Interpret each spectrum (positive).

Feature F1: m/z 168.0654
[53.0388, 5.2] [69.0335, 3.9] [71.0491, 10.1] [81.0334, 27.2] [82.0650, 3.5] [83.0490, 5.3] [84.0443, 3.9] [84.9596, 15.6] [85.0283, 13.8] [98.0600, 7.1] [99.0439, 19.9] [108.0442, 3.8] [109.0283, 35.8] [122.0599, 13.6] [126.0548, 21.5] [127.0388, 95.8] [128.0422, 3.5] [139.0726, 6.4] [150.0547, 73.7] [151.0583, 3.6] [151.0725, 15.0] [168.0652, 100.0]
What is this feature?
Ion formula C8H10NO3+; adduct and structure open. Confidence 0.99. Elutes at 16 s.
Peak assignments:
- 53.0388 = C4H5+
- 69.0335 = C4H5O+ (C4H5NO2 lost)
- 71.0491 = C4H7O+ (C4H3NO2 lost)
- 81.0334 = C5H5O+ (C3H5NO2 lost)
- 83.0490 = C5H7O+ (C3H3NO2 lost)
- 84.0443 = C4H6NO+ (C4H4O2 lost)
- 85.0283 = C4H5O2+ (C4H5NO lost)
- 98.0600 = C5H8NO+ (C3H2O2 lost)
- 99.0439 = C5H7O2+ (C3H3NO lost)
- 108.0442 = C6H6NO+ (C2H4O2 lost)
- 109.0283 = C6H5O2+ (C2H5NO lost)
- 122.0599 = C7H8NO+ (CH2O2 lost)
- 126.0548 = C6H8NO2+ (C2H2O lost)
- 127.0388 = C6H7O3+ (C2H3N lost)
- 150.0547 = C8H8NO2+ (H2O lost)
- 168.0652 = C8H10NO3+ (precursor)

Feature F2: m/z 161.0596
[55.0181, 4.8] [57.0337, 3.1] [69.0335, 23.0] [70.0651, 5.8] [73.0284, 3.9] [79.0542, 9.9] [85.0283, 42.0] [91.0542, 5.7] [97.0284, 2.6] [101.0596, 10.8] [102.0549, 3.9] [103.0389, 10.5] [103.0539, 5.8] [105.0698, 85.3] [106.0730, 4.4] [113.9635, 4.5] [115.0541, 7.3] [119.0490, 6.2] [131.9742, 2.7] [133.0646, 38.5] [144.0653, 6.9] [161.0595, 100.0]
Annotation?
Ion formula C10H9O2+; adduct and structure open. Confidence 1.00. Elutes at 20 s.
Peak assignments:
- 55.0181 = C3H3O+
- 69.0335 = C4H5O+ (C6H4O lost)
- 73.0284 = C3H5O2+ (C7H4 lost)
- 79.0542 = C6H7+ (C4H2O2 lost)
- 85.0283 = C4H5O2+ (C6H4 lost)
- 91.0542 = C7H7+ (C3H2O2 lost)
- 103.0539 = C8H7+ (C2H2O2 lost)
- 105.0698 = C8H9+ (C2O2 lost)
- 115.0541 = C9H7+ (CH2O2 lost)
- 119.0490 = C8H7O+ (C2H2O lost)
- 133.0646 = C9H9O+ (CO lost)
- 161.0595 = C10H9O2+ (precursor)

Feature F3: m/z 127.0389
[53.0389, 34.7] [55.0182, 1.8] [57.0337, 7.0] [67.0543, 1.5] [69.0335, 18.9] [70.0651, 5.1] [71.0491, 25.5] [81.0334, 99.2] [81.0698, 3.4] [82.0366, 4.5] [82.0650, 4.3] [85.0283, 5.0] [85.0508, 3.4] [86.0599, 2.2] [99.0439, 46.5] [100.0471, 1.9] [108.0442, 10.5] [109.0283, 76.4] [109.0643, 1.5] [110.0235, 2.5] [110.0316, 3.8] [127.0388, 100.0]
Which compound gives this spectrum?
Ion formula C6H7O3+; adduct and structure open. Possibly formed in the source. Confidence 1.00. Elutes at 20 s.
Peak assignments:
- 53.0389 = C4H5+ (C2H2O3 lost)
- 57.0337 = C3H5O+ (C3H2O2 lost)
- 69.0335 = C4H5O+ (C2H2O2 lost)
- 71.0491 = C4H7O+ (C2O2 lost)
- 81.0334 = C5H5O+ (CH2O2 lost)
- 85.0283 = C4H5O2+ (C2H2O lost)
- 99.0439 = C5H7O2+ (CO lost)
- 109.0283 = C6H5O2+ (H2O lost)
- 127.0388 = C6H7O3+ (precursor)

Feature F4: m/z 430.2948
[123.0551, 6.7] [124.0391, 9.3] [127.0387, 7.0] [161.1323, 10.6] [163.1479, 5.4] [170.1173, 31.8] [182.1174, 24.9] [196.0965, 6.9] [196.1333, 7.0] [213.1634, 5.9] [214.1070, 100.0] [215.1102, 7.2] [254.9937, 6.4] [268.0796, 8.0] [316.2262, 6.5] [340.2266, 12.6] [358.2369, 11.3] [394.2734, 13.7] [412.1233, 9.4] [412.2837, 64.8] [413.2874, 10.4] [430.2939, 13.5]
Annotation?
[M+H]+ of C26H39NO4; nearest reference CCC(C)c1c(O)c(C(=O)C2C3C(C)CC(C)CC3C=CC2C2(C)OC2C)c(O)n1C, or a close isomer. Elutes at 20 s.
Peak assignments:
- 161.1323 = C12H17+
- 163.1479 = C12H19+
- 170.1173 = C9H16NO2+
- 182.1174 = C10H16NO2+
- 196.0965 = C10H14NO3+
- 196.1333 = C11H18NO2+
- 213.1634 = C16H21+
- 214.1070 = C10H16NO4+
- 316.2262 = C20H30NO2+
- 340.2266 = C22H30NO2+ (C4H10O2 lost)
- 358.2369 = C22H32NO3+ (C4H8O lost)
- 394.2734 = C26H36NO2+ (2 H2O lost)
- 412.2837 = C26H38NO3+ (H2O lost)
- 430.2939 = C26H40NO4+ (precursor)

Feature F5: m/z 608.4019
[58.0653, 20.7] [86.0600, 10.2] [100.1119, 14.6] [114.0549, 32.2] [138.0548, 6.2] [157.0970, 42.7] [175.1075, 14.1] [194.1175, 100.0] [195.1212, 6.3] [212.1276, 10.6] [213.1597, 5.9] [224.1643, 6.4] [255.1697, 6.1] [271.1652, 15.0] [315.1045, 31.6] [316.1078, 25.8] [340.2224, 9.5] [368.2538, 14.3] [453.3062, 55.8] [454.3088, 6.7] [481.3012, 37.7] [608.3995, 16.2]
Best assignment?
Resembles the [M+H]+ spectrum of 3-L-Valinedestruxin B (CCC(C)C1NC(=O)C2CCCN2C(=O)C(CC(C)C)OC(=O)CCNC(=O)C(C)N(C)C(=O)C(C(C)C)NC1=O, m/z 580.3705); the precursor differs by +C2H4. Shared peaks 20, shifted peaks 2. So [M+H]+ of C31H53N5O7. Treat the relationship as a lead only. Elutes at 22 s.
Peak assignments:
- 58.0653 = C3H8N+
- 86.0600 = C4H8NO+
- 114.0549 = C5H8NO2+
- 157.0970 = C7H13N2O2+
- 175.1075 = C7H15N2O3+
- 194.1175 = C11H16NO2+
- 212.1276 = C11H18NO3+
- 213.1597 = C11H21N2O2+
- 255.1697 = C13H23N2O3+
- 271.1652 = C13H23N2O4+
- 340.2224 = C17H30N3O4+
- 368.2538 = C19H34N3O4+
- 453.3062 = C23H41N4O5+
- 481.3012 = C24H41N4O6+
- 608.3995 = C31H54N5O7+ (precursor)

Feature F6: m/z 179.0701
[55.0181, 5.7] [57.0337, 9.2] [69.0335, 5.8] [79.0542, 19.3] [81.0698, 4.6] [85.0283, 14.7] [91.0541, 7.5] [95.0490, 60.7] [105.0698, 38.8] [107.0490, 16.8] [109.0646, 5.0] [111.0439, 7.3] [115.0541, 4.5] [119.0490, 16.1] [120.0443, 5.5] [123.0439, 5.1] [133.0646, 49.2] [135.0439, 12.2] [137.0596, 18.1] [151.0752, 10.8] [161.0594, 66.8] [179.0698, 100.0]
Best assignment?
Likely formula C10H10O3 ([M+H]+, ion C10H11O3+). Confidence 0.86. Elutes at 24 s.
Peak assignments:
- 55.0181 = C3H3O+
- 57.0337 = C3H5O+
- 69.0335 = C4H5O+
- 79.0542 = C6H7+
- 81.0698 = C6H9+ (C4H2O3 lost)
- 85.0283 = C4H5O2+ (C6H6O lost)
- 91.0541 = C7H7+ (C3H4O3 lost)
- 95.0490 = C6H7O+ (C4H4O2 lost)
- 105.0698 = C8H9+ (C2H2O3 lost)
- 107.0490 = C7H7O+ (C3H4O2 lost)
- 109.0646 = C7H9O+ (C3H2O2 lost)
- 111.0439 = C6H7O2+ (C4H4O lost)
- 115.0541 = C9H7+ (CH2O2 + H2O lost)
- 119.0490 = C8H7O+ (C2H4O2 lost)
- 123.0439 = C7H7O2+ (C3H4O lost)
- 133.0646 = C9H9O+ (CH2O2 lost)
- 135.0439 = C8H7O2+ (C2H4O lost)
- 137.0596 = C8H9O2+ (C2H2O lost)
- 151.0752 = C9H11O2+ (CO lost)
- 161.0594 = C10H9O2+ (H2O lost)
- 179.0698 = C10H11O3+ (precursor)

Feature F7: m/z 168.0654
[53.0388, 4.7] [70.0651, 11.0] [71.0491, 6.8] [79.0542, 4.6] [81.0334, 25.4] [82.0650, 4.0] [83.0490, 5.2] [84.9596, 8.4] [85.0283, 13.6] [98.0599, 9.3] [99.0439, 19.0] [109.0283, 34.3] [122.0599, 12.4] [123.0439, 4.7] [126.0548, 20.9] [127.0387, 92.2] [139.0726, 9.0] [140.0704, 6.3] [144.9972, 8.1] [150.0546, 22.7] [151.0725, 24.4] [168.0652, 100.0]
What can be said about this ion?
Ion formula C8H10NO3+; adduct and structure open. Confidence 0.99. Elutes at 26 s.
Peak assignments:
- 53.0388 = C4H5+
- 70.0651 = C4H8N+ (C4H2O3 lost)
- 71.0491 = C4H7O+ (C4H3NO2 lost)
- 79.0542 = C6H7+ (C2H3NO3 lost)
- 81.0334 = C5H5O+ (C3H5NO2 lost)
- 82.0650 = C5H8N+ (C3H2O3 lost)
- 83.0490 = C5H7O+ (C3H3NO2 lost)
- 85.0283 = C4H5O2+ (C4H5NO lost)
- 98.0599 = C5H8NO+ (C3H2O2 lost)
- 99.0439 = C5H7O2+ (C3H3NO lost)
- 109.0283 = C6H5O2+ (C2H5NO lost)
- 122.0599 = C7H8NO+ (CH2O2 lost)
- 123.0439 = C7H7O2+ (CH3NO lost)
- 126.0548 = C6H8NO2+ (C2H2O lost)
- 127.0387 = C6H7O3+ (C2H3N lost)
- 140.0704 = C7H10NO2+ (CO lost)
- 150.0546 = C8H8NO2+ (H2O lost)
- 168.0652 = C8H10NO3+ (precursor)

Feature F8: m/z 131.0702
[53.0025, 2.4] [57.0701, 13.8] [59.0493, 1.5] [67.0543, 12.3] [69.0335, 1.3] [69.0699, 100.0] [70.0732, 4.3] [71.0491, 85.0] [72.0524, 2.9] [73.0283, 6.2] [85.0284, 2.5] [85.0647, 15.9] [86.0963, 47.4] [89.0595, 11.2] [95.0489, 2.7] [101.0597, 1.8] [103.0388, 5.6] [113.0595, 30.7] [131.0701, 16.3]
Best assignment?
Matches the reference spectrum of Mevalolactone. Formula C6H10O3, ion [M+H]+, structure CC1(O)CCOC(=O)C1. Compound class: Organoheterocyclic compounds / Lactones. Elutes at 27 s.
Peak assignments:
- 59.0493 = C3H7O+ (C3H4O2 lost)
- 67.0543 = C5H7+ (CH2O2 + H2O lost)
- 69.0699 = C5H9+ (CH2O3 lost)
- 71.0491 = C4H7O+ (C2H4O2 lost)
- 85.0284 = C4H5O2+ (C2H6O lost)
- 85.0647 = C5H9O+ (CH2O2 lost)
- 89.0595 = C4H9O2+ (C2H2O lost)
- 95.0489 = C6H7O+ (2 H2O lost)
- 103.0388 = C4H7O3+ (C2H4 lost)
- 113.0595 = C6H9O2+ (H2O lost)
- 131.0701 = C6H11O3+ (precursor)

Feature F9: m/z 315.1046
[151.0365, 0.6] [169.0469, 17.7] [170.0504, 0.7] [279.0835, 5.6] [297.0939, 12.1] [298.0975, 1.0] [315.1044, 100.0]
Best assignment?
Ion formula C12H20NaO8+; adduct and structure open. Confidence 0.96. Elutes at 28 s.
Peak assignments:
- 169.0469 = C6H10NaO4+
- 297.0939 = C12H18NaO7+ (H2O lost)
- 315.1044 = C12H20NaO8+ (precursor)

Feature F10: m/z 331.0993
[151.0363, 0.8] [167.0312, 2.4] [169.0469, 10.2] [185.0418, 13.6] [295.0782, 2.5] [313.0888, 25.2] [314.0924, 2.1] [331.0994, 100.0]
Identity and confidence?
Likely formula C12H20O9 ([M+Na]+, ion C12H20NaO9+). Confidence 0.98. Elutes at 28 s.
Peak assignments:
- 167.0312 = C6H8NaO4+
- 169.0469 = C6H10NaO4+
- 185.0418 = C6H10NaO5+
- 313.0888 = C12H18NaO8+ (H2O lost)
- 331.0994 = C12H20NaO9+ (precursor)

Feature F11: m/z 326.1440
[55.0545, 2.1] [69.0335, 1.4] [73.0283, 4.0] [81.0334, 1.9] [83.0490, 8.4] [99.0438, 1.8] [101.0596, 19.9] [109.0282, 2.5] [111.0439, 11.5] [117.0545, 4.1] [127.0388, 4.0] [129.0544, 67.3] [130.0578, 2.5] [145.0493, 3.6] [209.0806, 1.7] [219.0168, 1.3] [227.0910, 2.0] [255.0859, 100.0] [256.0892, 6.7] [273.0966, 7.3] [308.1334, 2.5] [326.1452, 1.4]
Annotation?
Likely formula C12H20O9 ([M+NH4]+, ion C12H24NO9+). Confidence 0.99. Elutes at 31 s.
Peak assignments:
- 83.0490 = C5H7O+
- 101.0596 = C5H9O2+
- 111.0439 = C6H7O2+
- 117.0545 = C5H9O3+
- 129.0544 = C6H9O3+
- 255.0859 = C12H15O6+ (H9NO3 lost)
- 273.0966 = C12H17O7+ (2 H2O + NH3 lost)
- 326.1452 = C12H24NO9+ (precursor)
Structure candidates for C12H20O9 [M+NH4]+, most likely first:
- O=CC(O)C(O)C(O)C(O)COC(=O)CCCCC(=O)O 0.14
- O=CC(OC(=O)CCCCC(=O)O)C(O)C(O)C(O)CO 0.06
- none of these 0.80

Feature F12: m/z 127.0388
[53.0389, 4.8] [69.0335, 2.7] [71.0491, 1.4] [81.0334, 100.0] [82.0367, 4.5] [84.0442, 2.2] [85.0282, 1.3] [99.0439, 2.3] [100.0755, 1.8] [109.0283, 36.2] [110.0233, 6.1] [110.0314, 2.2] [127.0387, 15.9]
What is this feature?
Ion formula C6H7O3+; adduct and structure open. Possibly formed in the source. Confidence 1.00. Elutes at 31 s.
Peak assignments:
- 53.0389 = C4H5+ (C2H2O3 lost)
- 81.0334 = C5H5O+ (CH2O2 lost)
- 109.0283 = C6H5O2+ (H2O lost)
- 127.0387 = C6H7O3+ (precursor)

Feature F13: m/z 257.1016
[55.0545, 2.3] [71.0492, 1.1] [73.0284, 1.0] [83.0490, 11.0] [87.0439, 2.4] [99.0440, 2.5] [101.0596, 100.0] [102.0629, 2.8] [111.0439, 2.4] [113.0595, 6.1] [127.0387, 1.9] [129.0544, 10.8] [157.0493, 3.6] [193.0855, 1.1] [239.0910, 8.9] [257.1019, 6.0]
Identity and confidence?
Ion formula C12H17O6+; adduct and structure open. Confidence 0.98. Elutes at 32 s.
Peak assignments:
- 83.0490 = C5H7O+
- 101.0596 = C5H9O2+
- 113.0595 = C6H9O2+
- 129.0544 = C6H9O3+
- 239.0910 = C12H15O5+ (H2O lost)
- 257.1019 = C12H17O6+ (precursor)

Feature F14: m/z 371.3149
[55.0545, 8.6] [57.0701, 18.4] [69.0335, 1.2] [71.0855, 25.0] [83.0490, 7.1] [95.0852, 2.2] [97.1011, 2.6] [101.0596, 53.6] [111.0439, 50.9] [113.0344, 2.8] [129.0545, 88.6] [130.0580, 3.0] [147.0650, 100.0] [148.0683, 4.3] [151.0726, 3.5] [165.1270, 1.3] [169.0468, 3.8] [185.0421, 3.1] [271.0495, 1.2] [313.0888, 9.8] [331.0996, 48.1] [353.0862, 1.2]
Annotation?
Level 3: C22H42O4 | [M+H]+ | Di(2-ethylhexyl) adipate or isomer | C(CC)(CCCC)COC(=O)CCCCC(=O)OCC(CC)CCCC. Elutes at 33 s.
Peak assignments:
- 55.0545 = C4H7+
- 57.0701 = C4H9+
- 71.0855 = C5H11+
- 83.0490 = C5H7O+
- 101.0596 = C5H9O2+
- 111.0439 = C6H7O2+
- 129.0545 = C6H9O3+
- 147.0650 = C6H11O4+

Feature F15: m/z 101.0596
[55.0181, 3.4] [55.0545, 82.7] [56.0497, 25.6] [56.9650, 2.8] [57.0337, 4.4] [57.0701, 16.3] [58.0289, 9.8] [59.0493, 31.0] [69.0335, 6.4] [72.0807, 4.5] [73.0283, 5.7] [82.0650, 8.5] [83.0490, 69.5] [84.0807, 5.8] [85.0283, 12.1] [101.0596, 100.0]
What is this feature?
Likely formula C5H8O2 ([M+H]+, ion C5H9O2+). Confidence 0.94. Elutes at 33 s.
Peak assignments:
- 55.0181 = C3H3O+ (C2H6O lost)
- 55.0545 = C4H7+ (CH2O2 lost)
- 57.0337 = C3H5O+ (C2H4O lost)
- 57.0701 = C4H9+ (CO2 lost)
- 59.0493 = C3H7O+ (C2H2O lost)
- 69.0335 = C4H5O+ (CH4O lost)
- 73.0283 = C3H5O2+ (C2H4 lost)
- 83.0490 = C5H7O+ (H2O lost)
- 85.0283 = C4H5O2+ (CH4 lost)
- 101.0596 = C5H9O2+ (precursor)
Structure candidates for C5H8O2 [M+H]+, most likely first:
- 5-valerolactone, O=C1CCCCO1 0.24
- 4-pentenoic acid, C=CCCC(=O)O 0.05
- Gamma-Valerolactone, CC1CCC(=O)O1 0.05
- Glutaraldehyde, O=CCCCC=O 0.03
- none of these 0.63

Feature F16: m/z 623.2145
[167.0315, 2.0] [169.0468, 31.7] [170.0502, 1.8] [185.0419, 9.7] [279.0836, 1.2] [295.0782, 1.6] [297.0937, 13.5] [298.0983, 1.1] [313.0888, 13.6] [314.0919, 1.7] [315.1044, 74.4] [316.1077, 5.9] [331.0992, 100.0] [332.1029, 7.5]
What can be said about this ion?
Likely formula C24H40O17 ([M+Na]+, ion C24H40NaO17+). Confidence 0.97. Elutes at 36 s.
Peak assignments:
- 169.0468 = C6H10NaO4+
- 185.0419 = C6H10NaO5+
- 297.0937 = C12H18NaO7+
- 313.0888 = C12H18NaO8+
- 315.1044 = C12H20NaO8+
- 331.0992 = C12H20NaO9+

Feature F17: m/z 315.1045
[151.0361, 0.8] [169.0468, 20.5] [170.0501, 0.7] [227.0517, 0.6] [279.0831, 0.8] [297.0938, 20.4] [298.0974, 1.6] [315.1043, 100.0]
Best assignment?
Ion formula C12H20NaO8+; adduct and structure open. Confidence 0.96. Elutes at 38 s.
Peak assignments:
- 169.0468 = C6H10NaO4+
- 297.0938 = C12H18NaO7+ (H2O lost)
- 315.1043 = C12H20NaO8+ (precursor)

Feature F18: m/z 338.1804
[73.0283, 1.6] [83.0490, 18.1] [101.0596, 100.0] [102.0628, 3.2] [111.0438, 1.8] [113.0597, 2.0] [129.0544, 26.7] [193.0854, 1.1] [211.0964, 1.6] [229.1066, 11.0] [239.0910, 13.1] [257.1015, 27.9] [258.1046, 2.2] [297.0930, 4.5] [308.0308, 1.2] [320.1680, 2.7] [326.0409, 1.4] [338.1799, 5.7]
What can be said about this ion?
Ion formula C14H28NO8+; adduct and structure open. Confidence 0.94. Elutes at 41 s.
Peak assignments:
- 83.0490 = C5H7O+
- 101.0596 = C5H9O2+
- 129.0544 = C6H9O3+
- 229.1066 = C11H17O5+
- 239.0910 = C12H15O5+ (C2H13NO3 lost)
- 257.1015 = C12H17O6+ (C2H11NO2 lost)
- 338.1799 = C14H28NO8+ (precursor)

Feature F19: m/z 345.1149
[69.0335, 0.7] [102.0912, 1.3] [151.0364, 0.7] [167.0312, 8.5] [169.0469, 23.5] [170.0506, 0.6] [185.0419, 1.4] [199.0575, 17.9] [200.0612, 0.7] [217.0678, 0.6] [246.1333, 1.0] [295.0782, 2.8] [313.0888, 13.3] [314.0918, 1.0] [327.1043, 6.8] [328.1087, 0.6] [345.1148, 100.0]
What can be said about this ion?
Likely formula C13H22O9 ([M+Na]+, ion C13H22NaO9+). Confidence 0.97. Elutes at 41 s.
Peak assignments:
- 167.0312 = C6H8NaO4+
- 169.0469 = C6H10NaO4+
- 185.0419 = C6H10NaO5+
- 199.0575 = C7H12NaO5+
- 313.0888 = C12H18NaO8+ (CH4O lost)
- 327.1043 = C13H20NaO8+ (H2O lost)
- 345.1148 = C13H22NaO9+ (precursor)

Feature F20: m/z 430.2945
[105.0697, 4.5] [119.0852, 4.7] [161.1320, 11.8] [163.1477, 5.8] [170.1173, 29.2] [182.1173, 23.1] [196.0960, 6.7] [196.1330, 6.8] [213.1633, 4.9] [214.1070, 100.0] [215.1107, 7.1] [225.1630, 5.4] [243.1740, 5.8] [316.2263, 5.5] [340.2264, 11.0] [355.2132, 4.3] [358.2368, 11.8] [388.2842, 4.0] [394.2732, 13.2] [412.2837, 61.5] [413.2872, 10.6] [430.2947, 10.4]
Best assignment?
Level 2: C26H39NO4 | [M+H]+ | CCC(C)c1c(O)c(C(=O)C2C3C(C)CC(C)CC3C=CC2C2(C)OC2C)c(O)n1C. Elutes at 42 s.
Peak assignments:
- 105.0697 = C8H9+
- 119.0852 = C9H11+
- 161.1320 = C12H17+
- 163.1477 = C12H19+
- 170.1173 = C9H16NO2+
- 182.1173 = C10H16NO2+
- 196.0960 = C10H14NO3+
- 196.1330 = C11H18NO2+
- 213.1633 = C16H21+
- 214.1070 = C10H16NO4+
- 225.1630 = C17H21+
- 243.1740 = C17H23O+
- 316.2263 = C20H30NO2+
- 340.2264 = C22H30NO2+ (C4H10O2 lost)
- 358.2368 = C22H32NO3+ (C4H8O lost)
- 388.2842 = C24H38NO3+ (C2H2O lost)
- 394.2732 = C26H36NO2+ (2 H2O lost)
- 412.2837 = C26H38NO3+ (H2O lost)
- 430.2947 = C26H40NO4+ (precursor)

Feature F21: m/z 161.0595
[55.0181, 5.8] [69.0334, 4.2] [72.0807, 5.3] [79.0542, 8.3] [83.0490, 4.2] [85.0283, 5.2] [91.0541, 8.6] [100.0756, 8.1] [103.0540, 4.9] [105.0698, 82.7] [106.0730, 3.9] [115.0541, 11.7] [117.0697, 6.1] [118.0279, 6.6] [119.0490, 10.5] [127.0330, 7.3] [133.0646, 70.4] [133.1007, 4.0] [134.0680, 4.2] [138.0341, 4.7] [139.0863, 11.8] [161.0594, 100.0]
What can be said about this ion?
Ion formula C10H9O2+; adduct and structure open. Possibly formed in the source. Confidence 1.00. Elutes at 43 s.
Peak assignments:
- 55.0181 = C3H3O+
- 69.0334 = C4H5O+ (C6H4O lost)
- 79.0542 = C6H7+ (C4H2O2 lost)
- 85.0283 = C4H5O2+ (C6H4 lost)
- 91.0541 = C7H7+ (C3H2O2 lost)
- 103.0540 = C8H7+ (C2H2O2 lost)
- 105.0698 = C8H9+ (C2O2 lost)
- 115.0541 = C9H7+ (CH2O2 lost)
- 117.0697 = C9H9+ (CO2 lost)
- 119.0490 = C8H7O+ (C2H2O lost)
- 133.0646 = C9H9O+ (CO lost)
- 161.0594 = C10H9O2+ (precursor)

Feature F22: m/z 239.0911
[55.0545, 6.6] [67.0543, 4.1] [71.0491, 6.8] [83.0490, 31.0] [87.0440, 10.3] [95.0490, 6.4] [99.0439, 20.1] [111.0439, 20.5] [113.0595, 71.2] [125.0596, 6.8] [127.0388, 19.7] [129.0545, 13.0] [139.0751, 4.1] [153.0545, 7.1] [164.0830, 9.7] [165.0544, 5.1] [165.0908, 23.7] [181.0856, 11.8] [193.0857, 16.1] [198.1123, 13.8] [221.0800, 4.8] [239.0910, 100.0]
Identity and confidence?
Ion formula C12H15O5+; adduct and structure open. Confidence 0.99. Elutes at 44 s.
Peak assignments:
- 55.0545 = C4H7+
- 67.0543 = C5H7+
- 71.0491 = C4H7O+
- 83.0490 = C5H7O+
- 87.0440 = C4H7O2+
- 95.0490 = C6H7O+
- 99.0439 = C5H7O2+
- 111.0439 = C6H7O2+
- 113.0595 = C6H9O2+
- 125.0596 = C7H9O2+
- 127.0388 = C6H7O3+
- 129.0545 = C6H9O3+
- 139.0751 = C8H11O2+
- 153.0545 = C8H9O3+ (C4H6O2 lost)
- 164.0830 = C10H12O2+•
- 165.0544 = C9H9O3+ (C3H6O2 lost)
- 165.0908 = C10H13O2+ (C2H2O3 lost)
- 181.0856 = C10H13O3+ (C2H2O2 lost)
- 193.0857 = C11H13O3+ (CH2O2 lost)
- 221.0800 = C12H13O4+ (H2O lost)
- 239.0910 = C12H15O5+ (precursor)

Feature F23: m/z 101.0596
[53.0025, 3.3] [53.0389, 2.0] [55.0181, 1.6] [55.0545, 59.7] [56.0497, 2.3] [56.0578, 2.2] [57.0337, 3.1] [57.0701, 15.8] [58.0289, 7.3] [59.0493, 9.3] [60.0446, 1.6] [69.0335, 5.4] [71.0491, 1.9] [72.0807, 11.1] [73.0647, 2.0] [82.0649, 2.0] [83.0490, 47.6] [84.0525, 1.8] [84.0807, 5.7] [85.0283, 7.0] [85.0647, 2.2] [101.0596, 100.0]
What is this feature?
Ion formula C5H9O2+; adduct and structure open. Class: Lactones. Confidence 1.00. Elutes at 44 s.
Peak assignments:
- 53.0025 = C3HO+ (C2H8O lost)
- 55.0545 = C4H7+ (CH2O2 lost)
- 57.0337 = C3H5O+ (C2H4O lost)
- 57.0701 = C4H9+ (CO2 lost)
- 59.0493 = C3H7O+ (C2H2O lost)
- 69.0335 = C4H5O+ (CH4O lost)
- 83.0490 = C5H7O+ (H2O lost)
- 85.0283 = C4H5O2+ (CH4 lost)
- 101.0596 = C5H9O2+ (precursor)

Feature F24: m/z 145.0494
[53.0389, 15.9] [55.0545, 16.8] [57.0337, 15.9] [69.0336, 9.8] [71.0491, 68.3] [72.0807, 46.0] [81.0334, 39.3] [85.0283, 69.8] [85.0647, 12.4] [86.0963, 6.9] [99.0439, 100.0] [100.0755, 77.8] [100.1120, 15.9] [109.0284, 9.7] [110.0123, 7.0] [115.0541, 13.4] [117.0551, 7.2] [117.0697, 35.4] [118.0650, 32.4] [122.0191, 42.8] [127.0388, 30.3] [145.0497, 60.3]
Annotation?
Ion formula C6H9O4+; adduct and structure open. Confidence 1.00. Elutes at 44 s.
Peak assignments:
- 53.0389 = C4H5+ (C2H4O4 lost)
- 55.0545 = C4H7+ (C2H2O4 lost)
- 57.0337 = C3H5O+ (C3H4O3 lost)
- 69.0336 = C4H5O+ (C2H4O3 lost)
- 71.0491 = C4H7O+ (C2H2O3 lost)
- 81.0334 = C5H5O+ (CH2O2 + H2O lost)
- 85.0283 = C4H5O2+ (C2H4O2 lost)
- 99.0439 = C5H7O2+ (CH2O2 lost)
- 109.0284 = C6H5O2+ (2 H2O lost)
- 117.0551 = C5H9O3+ (CO lost)
- 127.0388 = C6H7O3+ (H2O lost)
- 145.0497 = C6H9O4+ (precursor)

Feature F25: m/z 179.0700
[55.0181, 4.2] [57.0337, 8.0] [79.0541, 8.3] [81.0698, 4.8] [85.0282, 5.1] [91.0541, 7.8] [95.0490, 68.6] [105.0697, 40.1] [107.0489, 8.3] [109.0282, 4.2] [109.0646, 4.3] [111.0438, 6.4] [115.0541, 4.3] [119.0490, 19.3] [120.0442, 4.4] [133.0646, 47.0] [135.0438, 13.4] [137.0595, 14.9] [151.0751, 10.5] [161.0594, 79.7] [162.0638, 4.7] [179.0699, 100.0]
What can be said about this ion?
Likely formula C10H10O3 ([M+H]+, ion C10H11O3+). Confidence 0.86. Elutes at 45 s.
Peak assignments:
- 55.0181 = C3H3O+
- 57.0337 = C3H5O+
- 79.0541 = C6H7+
- 81.0698 = C6H9+ (C4H2O3 lost)
- 85.0282 = C4H5O2+ (C6H6O lost)
- 91.0541 = C7H7+ (C3H4O3 lost)
- 95.0490 = C6H7O+ (C4H4O2 lost)
- 105.0697 = C8H9+ (C2H2O3 lost)
- 107.0489 = C7H7O+ (C3H4O2 lost)
- 109.0282 = C6H5O2+ (C4H6O lost)
- 109.0646 = C7H9O+ (C3H2O2 lost)
- 111.0438 = C6H7O2+ (C4H4O lost)
- 115.0541 = C9H7+ (CH2O2 + H2O lost)
- 119.0490 = C8H7O+ (C2H4O2 lost)
- 133.0646 = C9H9O+ (CH2O2 lost)
- 135.0438 = C8H7O2+ (C2H4O lost)
- 137.0595 = C8H9O2+ (C2H2O lost)
- 151.0751 = C9H11O2+ (CO lost)
- 161.0594 = C10H9O2+ (H2O lost)
- 179.0699 = C10H11O3+ (precursor)

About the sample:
Source: Alternaria
Instrument: Q Exactive
Preparation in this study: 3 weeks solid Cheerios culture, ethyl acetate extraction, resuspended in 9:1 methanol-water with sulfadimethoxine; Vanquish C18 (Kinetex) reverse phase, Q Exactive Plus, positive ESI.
Extract: ethyl acetate
Method: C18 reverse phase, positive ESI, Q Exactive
Time: 3 weeks
Material: fungal culture extract
Data set: Chemical and Genetic Fungal Diversity
Accession: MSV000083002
